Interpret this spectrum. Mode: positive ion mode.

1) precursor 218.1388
67.054:29 69.070:50[C5H9+] 70.073:31 89.060:33 95.086:31 101.060:34 109.101:247[C8H13+] 111.044:29 111.117:34 112.048:44 112.120:73 137.096:51[C9H13O+ loss of CH7NO3] 147.065:29 155.070:39 155.107:204[C9H15O2+ loss of CH5NO2] 156.074:110 165.091:40 173.081:39 173.118:999[C9H17O3+ loss of CH3NO] 174.085:155 183.102:461[C10H15O3+ loss of H2O + NH3] 201.112:35
Assignment: Composition C10H20NO4+; not identified further. Elutes at 11.2 min.

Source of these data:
Listed for the study as a whole: Synechococcus, environmental samples
Mass spectrometer: Q Exactive HF
Preparation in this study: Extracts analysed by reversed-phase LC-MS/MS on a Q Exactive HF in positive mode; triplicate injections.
Method: positive mode LC-MS/MS, Q Exactive HF
Material: algae extract
Title: DOM Interlab-LCMS 2021 - Lab24
